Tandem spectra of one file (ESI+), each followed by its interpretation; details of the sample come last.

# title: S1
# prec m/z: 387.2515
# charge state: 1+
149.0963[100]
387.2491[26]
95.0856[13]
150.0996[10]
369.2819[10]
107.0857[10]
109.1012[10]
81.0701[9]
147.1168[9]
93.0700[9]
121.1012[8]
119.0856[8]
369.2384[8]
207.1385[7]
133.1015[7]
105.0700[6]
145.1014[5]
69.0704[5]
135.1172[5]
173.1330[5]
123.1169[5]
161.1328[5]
Formula only (level 4): C24H34O4, [M+H]+. Eluted at 4.9 min.

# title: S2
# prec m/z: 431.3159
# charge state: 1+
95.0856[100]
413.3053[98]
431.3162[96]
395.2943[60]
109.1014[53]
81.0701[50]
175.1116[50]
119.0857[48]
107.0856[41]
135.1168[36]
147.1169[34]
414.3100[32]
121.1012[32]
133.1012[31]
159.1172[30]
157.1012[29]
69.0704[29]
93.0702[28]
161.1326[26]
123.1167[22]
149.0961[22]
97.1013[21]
The ion is C27H43O4+. Class: Steroids and steroid derivatives. (p = 1.00). Eluted at 5.0 min.

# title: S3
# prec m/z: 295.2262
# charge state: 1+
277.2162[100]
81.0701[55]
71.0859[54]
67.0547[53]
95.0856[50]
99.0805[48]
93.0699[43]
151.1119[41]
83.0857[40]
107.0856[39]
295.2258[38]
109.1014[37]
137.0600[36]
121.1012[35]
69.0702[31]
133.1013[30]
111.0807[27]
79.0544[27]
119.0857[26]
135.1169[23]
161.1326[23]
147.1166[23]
The ion is C18H31O3+. (p = 1.00). Eluted at 5.0 min.

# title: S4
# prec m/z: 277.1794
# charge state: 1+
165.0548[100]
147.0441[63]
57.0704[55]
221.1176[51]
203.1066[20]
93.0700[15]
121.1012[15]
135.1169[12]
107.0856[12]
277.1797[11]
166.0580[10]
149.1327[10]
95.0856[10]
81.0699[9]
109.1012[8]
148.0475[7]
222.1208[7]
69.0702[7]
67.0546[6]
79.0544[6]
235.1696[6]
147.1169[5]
The ion is C17H25O3+. (p = 1.00). Eluted at 5.1 min.

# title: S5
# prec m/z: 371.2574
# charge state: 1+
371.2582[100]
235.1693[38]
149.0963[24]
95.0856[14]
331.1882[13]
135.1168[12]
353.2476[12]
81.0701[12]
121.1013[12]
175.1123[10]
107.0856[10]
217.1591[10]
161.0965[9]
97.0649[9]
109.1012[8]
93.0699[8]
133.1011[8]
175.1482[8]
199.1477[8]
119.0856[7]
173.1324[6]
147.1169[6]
C24H35O3+; most likely C24H34O3 as [M+H]+. No structure assigned. (p = 0.71). Eluted at 5.2 min.
Ranked candidates for C24H34O3 [M+H]+: 3-oxochola-4,6-dien-24-oate, CC(CCC(=O)O)C1CCC2C3C=CC4=CC(=O)CCC4(C)C3CCC12C (30%); CC(CCC(=O)O)C1CCC2C3C=CC4=CCCC(=O)C4(C)C3CCC12C (8%); CC(CC(=O)O)C1CCC2C3C=CC4=CC(=O)CC(C)C4(C)C3CCC12C (5%); CC(CCC(=O)O)C1CCC2C3C(=O)C=C4C=CCCC4(C)C3CCC12C (in silico) (4%); none of these (53%)

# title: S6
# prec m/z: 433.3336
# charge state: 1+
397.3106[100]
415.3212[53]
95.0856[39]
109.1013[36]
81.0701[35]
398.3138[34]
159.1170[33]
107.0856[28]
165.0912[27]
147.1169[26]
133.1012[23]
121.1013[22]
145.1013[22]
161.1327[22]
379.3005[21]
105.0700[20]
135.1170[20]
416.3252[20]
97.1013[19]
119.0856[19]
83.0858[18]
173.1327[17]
The ion is C27H45O4+. Class: Steroids and steroid derivatives. (p = 1.00). Eluted at 5.2 min.

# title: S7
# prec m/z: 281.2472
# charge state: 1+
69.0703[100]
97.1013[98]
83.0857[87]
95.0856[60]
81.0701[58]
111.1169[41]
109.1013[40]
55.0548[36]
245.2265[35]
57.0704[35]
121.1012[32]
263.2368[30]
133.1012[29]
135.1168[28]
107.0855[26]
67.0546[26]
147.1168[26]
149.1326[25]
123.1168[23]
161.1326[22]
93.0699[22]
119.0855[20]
The ion is C18H33O2+. Class: Fatty Acyls. (p = 1.00). Eluted at 5.2 min.

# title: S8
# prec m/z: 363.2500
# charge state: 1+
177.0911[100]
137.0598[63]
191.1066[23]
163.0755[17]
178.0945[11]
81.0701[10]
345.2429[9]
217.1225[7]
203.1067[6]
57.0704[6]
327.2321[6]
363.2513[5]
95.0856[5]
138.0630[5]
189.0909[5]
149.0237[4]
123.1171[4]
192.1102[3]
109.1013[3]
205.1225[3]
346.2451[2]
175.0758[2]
C22H35O4+; most likely C22H34O4 as [M+H]+. No structure assigned. (p = 0.97). Eluted at 5.2 min.

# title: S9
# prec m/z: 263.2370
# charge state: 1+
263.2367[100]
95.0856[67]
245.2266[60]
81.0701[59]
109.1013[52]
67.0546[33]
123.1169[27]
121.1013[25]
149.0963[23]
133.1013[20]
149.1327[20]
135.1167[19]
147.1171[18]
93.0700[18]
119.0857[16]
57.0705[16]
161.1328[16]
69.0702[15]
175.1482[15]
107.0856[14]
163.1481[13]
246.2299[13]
The ion is C18H31O+. (p = 1.00). Eluted at 5.3 min.

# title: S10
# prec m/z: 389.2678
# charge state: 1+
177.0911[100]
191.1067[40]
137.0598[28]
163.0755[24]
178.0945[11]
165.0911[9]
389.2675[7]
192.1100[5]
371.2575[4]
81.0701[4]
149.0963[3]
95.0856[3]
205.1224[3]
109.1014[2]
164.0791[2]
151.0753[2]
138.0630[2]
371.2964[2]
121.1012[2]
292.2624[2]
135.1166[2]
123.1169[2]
The ion is C24H37O4+. (p = 0.96). Eluted at 5.4 min.

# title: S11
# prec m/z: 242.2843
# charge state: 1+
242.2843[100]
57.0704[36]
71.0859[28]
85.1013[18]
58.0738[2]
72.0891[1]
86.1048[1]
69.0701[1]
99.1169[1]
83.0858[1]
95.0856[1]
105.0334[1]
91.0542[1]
The ion is C16H36N+. Class: Organonitrogen compounds. (p = 1.00). Eluted at 5.4 min.

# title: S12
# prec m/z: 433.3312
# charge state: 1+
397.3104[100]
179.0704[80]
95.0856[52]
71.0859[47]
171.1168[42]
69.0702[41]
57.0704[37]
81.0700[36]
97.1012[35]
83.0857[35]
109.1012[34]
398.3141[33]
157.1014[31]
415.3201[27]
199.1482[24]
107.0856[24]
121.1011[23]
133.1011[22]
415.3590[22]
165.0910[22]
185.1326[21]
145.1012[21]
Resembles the [M+H]+ spectrum of cholestan-6-oxo-3,5-diol (LMST01010126) (CC(C)CCCC(C)C1CCC2C3CC(=O)C4(O)CC(O)CCC4(C)C3CCC12C, m/z 419.3520); the precursor differs by +O -H2. So [M+H]+ of C27H44O4. Treat the relationship as a lead only. Eluted at 5.4 min.

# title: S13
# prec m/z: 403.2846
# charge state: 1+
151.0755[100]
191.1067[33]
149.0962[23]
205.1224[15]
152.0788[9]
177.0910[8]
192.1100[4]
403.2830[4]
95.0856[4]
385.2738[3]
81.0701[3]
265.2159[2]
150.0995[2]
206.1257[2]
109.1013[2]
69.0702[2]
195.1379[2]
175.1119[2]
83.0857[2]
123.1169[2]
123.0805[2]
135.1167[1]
The ion is C25H39O4+. (p = 1.00). Eluted at 5.4 min.

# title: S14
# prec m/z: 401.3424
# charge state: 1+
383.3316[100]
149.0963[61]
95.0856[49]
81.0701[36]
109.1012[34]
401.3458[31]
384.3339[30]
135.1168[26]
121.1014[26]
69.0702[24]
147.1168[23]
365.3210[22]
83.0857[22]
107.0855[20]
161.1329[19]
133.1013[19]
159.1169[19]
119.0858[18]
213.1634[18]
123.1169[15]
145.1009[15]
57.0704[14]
The ion is C27H45O2+. Class: Steroids and steroid derivatives. (p = 1.00). Eluted at 5.5 min.

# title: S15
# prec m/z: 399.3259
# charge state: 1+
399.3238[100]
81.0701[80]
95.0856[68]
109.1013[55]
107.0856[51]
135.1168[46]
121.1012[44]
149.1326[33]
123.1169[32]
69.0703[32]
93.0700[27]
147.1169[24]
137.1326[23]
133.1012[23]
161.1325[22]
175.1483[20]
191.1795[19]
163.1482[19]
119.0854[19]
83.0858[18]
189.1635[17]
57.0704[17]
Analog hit: 24(S)-hydroxycholesterol | CC(C)C(O)CCC(C)C1CCC2C3CC=C4CC(O)CCC4(C)C3CCC12C | [M+H-H2O]+ | delta +13.9793 | +O -H2. Ion formula C27H43O2+. Likely change: CH2 oxidized to a carbonyl. The link is tentative. Eluted at 5.6 min.

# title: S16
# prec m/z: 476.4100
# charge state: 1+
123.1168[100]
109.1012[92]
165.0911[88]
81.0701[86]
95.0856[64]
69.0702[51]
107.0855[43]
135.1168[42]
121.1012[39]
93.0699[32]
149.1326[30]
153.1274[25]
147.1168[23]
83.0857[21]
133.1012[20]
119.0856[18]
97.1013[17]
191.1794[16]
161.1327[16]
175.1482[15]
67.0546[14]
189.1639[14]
C30H54NO3+; most likely C30H50O3 as [M+NH4]+. No structure assigned. Class: Prenol lipids. (p = 0.94). Eluted at 5.6 min.

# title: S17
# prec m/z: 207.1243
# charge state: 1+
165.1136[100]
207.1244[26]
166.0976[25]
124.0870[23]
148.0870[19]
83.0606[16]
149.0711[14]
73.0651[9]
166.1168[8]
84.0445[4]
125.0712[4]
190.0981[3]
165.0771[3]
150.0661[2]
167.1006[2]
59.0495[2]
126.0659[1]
C10H15N4O+; most likely C10H14N4O as [M+H]+. No structure assigned. (p = 0.79). Eluted at 5.8 min.

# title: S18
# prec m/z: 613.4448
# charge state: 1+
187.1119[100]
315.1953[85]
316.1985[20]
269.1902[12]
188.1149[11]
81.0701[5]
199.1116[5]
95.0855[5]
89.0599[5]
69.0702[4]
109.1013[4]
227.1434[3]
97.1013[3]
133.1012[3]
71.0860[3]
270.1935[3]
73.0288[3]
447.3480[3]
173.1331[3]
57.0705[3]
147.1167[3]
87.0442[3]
The ion is C38H61O6+. (p = 0.93). Eluted at 5.8 min.

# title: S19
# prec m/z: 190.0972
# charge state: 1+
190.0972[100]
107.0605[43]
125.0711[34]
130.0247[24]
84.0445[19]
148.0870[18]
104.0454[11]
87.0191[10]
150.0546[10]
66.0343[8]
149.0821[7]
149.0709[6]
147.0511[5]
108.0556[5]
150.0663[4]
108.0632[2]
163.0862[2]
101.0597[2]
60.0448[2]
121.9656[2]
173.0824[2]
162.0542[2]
C10H12N3O+; most likely C10H11N3O as [M+H]+. No structure assigned. (p = 0.91). Eluted at 6.0 min.
Ranked candidates for C10H11N3O [M+H]+: Cc1cc(C)n2c(=O)cc(C)nc2n1 (in silico) (22%); none of these (78%)

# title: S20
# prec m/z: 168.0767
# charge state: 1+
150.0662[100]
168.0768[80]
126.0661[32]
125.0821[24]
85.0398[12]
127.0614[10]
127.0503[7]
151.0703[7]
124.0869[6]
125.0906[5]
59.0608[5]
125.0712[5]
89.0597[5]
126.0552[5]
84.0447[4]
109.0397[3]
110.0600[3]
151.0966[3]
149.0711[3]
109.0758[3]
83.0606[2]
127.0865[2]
C7H10N3O2+; most likely C7H9N3O2 as [M+H]+. No structure assigned. (p = 0.96). Eluted at 6.0 min.
Ranked candidates for C7H9N3O2 [M+H]+: N-(6-methoxypyrimidin-4-yl)acetamide, COc1cc(NC(C)=O)ncn1 (6%); CC(=O)c1c(N)nc(C)[nH]c1=O (in silico) (4%); N-(2-methyl-6-oxo-1H-pyrimidin-4-yl)acetamide, CC(=O)Nc1cc(=O)[nH]c(C)n1 (in silico) (3%); none of these (87%)

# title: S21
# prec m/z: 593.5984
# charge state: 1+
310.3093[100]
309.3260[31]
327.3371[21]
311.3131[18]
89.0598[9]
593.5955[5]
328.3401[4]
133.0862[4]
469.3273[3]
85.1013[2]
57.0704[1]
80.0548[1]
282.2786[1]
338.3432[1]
The ion is C38H77N2O2+. Class: Fatty Acyls. (p = 1.00). Eluted at 6.0 min.

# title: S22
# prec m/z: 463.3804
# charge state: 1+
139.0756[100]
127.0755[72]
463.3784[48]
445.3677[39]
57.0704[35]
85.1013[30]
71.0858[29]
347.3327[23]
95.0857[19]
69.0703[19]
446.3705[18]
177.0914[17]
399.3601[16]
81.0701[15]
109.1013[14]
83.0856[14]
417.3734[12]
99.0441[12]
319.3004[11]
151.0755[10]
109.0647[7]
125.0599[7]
The ion is C29H51O4+. (p = 0.98). Eluted at 6.0 min.
Ranked candidates for C29H50O4 [M+H]+: CC1=C(C)C(=O)C2(CCC(C)(O)CCCC(C)CCCC(C)CCCC(C)C)OC2(C)C1=O (13%); Alpha-Tocospiro A, CC(=O)C1(O)C(C)=C(C)C(=O)C12CCC(C)(CCCC(C)CCCC(C)CCCC(C)C)O2 (13%); CC1=C(CCC(C)(O)CCCC(C)CCCC(C)CCCC(C)C)C(=O)C2(C)OC2(C)C1=O (10%); CC1=C2CCC(C)(CCCC(C)CCCC(C)CCCC(C)C)OC23OC3(C)C(C)(O)C1=O (8%); CC1=C(C)C(=O)C2(C)OC(C)(CCCC(C)CCCC(C)CCCC(C)C)CCC2(O)C1=O (7%); none of these (49%)

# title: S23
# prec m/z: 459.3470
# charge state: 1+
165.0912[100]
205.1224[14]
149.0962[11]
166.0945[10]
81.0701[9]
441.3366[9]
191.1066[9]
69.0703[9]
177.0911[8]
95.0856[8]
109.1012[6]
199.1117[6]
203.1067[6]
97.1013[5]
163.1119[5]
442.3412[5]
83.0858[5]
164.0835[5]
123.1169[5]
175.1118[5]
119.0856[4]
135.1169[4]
The ion is C29H47O4+. Class: Prenol lipids. (p = 1.00). Eluted at 6.1 min.

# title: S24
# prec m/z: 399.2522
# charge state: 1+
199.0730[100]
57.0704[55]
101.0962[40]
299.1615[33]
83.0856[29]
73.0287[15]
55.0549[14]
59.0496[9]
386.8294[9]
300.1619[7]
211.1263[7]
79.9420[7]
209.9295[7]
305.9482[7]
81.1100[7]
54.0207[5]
C18H39O7P, seen as [M+H]+; assigned to Tri(butoxyethyl)phosphate, CCCCOCCOP(=O)(OCCOCCCC)OCCOCCCC. Class: Organic phosphoric acids and derivatives. (p = 0.94). Eluted at 6.1 min.
Ranked candidates for C18H39O7P [M+H]+: Tri(butoxyethyl)phosphate, CCCCOCCOP(=O)(OCCOCCCC)OCCOCCCC (94%); none of these (6%)

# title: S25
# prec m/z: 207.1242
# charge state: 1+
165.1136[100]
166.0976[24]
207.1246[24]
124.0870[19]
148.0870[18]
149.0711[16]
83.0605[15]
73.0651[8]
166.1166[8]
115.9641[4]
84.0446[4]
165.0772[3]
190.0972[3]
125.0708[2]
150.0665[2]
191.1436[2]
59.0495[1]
C10H15N4O+; most likely C10H14N4O as [M+H]+. No structure assigned. (p = 0.79). Eluted at 6.1 min.

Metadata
Organism or sample type: Rattus norvegicus
MS platform: Q Exactive
Study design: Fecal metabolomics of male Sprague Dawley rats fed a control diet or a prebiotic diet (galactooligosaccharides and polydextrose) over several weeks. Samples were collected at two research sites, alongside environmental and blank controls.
Material: feces
Study: ONR RatStudy
Accession: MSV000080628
